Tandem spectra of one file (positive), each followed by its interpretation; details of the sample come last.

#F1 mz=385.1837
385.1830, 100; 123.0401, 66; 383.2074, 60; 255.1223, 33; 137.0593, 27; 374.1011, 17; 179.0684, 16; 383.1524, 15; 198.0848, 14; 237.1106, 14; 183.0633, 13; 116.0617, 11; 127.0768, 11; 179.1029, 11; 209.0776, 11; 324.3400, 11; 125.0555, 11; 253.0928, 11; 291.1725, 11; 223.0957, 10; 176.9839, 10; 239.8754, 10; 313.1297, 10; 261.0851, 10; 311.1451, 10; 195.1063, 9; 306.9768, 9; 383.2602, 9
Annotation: No annotation. Elutes at 14.0 min.

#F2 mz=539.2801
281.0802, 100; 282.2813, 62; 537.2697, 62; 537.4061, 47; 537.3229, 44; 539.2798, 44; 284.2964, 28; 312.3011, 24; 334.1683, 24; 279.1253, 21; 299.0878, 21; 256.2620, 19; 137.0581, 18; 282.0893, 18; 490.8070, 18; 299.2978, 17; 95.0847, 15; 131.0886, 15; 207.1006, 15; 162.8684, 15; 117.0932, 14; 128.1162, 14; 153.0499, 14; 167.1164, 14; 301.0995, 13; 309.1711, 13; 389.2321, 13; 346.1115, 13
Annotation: Unassigned. Elutes at 13.8 min.

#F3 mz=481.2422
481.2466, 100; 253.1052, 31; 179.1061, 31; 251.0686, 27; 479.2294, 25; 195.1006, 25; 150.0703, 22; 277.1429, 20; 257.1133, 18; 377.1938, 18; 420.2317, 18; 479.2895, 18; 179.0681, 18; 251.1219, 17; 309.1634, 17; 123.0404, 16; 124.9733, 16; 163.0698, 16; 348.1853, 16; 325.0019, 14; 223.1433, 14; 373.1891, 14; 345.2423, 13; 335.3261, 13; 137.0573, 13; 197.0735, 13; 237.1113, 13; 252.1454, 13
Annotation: Unassigned. Elutes at 13.7 min.

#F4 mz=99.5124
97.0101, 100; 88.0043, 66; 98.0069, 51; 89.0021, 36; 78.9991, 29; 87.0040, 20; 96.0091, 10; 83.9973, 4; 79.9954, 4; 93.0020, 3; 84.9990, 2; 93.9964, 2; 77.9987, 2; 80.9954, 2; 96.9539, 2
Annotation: No confident match or formula. Elutes at 14.7 min.

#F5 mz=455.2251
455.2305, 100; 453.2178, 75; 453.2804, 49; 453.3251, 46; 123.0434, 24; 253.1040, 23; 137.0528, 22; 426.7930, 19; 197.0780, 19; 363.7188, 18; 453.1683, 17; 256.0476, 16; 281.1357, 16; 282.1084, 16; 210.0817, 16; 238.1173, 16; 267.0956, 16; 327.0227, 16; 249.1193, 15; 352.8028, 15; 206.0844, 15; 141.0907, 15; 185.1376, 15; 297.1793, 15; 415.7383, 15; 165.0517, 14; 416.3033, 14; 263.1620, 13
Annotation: Unassigned. Elutes at 13.9 min.

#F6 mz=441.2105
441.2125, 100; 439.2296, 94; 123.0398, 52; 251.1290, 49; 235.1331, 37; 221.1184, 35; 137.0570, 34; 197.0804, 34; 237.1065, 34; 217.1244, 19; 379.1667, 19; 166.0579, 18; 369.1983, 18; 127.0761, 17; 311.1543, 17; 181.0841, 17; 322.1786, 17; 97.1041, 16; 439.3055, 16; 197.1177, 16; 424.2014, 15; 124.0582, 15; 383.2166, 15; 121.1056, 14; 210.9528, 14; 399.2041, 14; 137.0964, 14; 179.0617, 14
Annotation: Unknown. Elutes at 13.9 min.

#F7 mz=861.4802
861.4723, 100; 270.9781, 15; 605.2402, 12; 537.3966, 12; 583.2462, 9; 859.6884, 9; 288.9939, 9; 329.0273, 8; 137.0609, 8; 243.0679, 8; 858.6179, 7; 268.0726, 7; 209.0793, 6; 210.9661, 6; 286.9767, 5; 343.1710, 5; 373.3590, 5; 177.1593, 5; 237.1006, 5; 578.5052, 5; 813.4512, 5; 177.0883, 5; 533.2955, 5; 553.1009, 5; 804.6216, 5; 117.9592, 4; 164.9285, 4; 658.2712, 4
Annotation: No annotation. Elutes at 13.8 min.

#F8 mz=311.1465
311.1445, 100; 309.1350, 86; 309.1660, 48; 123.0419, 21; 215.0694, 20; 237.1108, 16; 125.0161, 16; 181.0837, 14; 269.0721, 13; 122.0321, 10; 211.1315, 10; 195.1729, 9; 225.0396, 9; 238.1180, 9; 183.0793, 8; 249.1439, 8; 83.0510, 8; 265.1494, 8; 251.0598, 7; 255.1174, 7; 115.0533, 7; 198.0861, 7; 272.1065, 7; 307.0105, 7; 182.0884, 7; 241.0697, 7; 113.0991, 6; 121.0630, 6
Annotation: No confident match or formula. Elutes at 13.5 min.

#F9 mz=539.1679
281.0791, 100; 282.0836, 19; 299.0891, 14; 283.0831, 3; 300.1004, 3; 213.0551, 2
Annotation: Ion formula C30H28NaO8+; adduct and structure open. Confidence 0.99. Elutes at 15.0 min.

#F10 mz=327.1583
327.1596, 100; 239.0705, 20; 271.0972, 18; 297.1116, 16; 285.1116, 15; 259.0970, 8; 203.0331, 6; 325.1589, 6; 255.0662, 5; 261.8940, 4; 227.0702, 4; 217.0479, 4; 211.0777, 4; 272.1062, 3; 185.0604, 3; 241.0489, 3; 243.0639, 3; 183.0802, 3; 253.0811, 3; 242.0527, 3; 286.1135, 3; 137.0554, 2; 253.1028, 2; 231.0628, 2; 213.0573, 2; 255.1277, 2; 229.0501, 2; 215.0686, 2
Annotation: Likely formula C20H22O4 ([M+H]+, ion C20H23O4+). Confidence 0.97. Elutes at 13.7 min.
Ranked candidates for C20H22O4 [M+H]+: Dentatin, C=CC(C)(C)c1c2c(c(OC)c3ccc(=O)oc13)C=CC(C)(C)O2 (29%) | C=CC(C)(C)c1c(OC)c2c(c3ccc(=O)oc13)OC(C)(C)C=C2 (17%) | none of these (54%)

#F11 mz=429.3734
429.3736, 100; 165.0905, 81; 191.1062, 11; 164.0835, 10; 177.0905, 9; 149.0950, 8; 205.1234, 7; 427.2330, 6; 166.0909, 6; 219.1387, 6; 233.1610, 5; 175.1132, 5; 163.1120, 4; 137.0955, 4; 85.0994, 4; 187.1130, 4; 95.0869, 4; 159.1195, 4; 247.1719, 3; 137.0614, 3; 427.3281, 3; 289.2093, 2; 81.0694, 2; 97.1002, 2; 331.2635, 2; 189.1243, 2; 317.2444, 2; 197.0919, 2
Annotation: Ion formula C29H49O2+; adduct and structure open. Confidence 0.99. Elutes at 13.2 min.

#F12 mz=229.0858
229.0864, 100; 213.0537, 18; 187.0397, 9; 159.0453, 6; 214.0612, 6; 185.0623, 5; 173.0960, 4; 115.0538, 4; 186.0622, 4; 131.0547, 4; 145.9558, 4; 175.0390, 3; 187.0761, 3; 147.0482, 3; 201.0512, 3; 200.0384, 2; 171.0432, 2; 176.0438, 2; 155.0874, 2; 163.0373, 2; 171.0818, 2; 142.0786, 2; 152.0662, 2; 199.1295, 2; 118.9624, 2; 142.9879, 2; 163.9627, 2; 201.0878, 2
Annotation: Ion formula C14H13O3+; adduct and structure open. Confidence 1.00. Elutes at 14.1 min.
Ranked candidates for C14H12O3 [M+H]+: Seselin, CC1(C)C=Cc2c(ccc3ccc(=O)oc23)O1 (18%) | 7,7-dimethylfuro[3,2-g]chromene-2-carbaldehyde, CC1(C)C=Cc2cc3cc(C=O)oc3cc2O1 (13%) | angenomalin, C=C(C)C1Cc2c(ccc3ccc(=O)oc23)O1 (7%) | none of these (62%)

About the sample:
Species: Citrus sinensis
Mass spectrometer: maXis 4G
Preparation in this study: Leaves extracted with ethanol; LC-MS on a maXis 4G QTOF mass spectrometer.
Material: leaf
Method: maXis 4G LC-MS
Extract: ethanol
Study: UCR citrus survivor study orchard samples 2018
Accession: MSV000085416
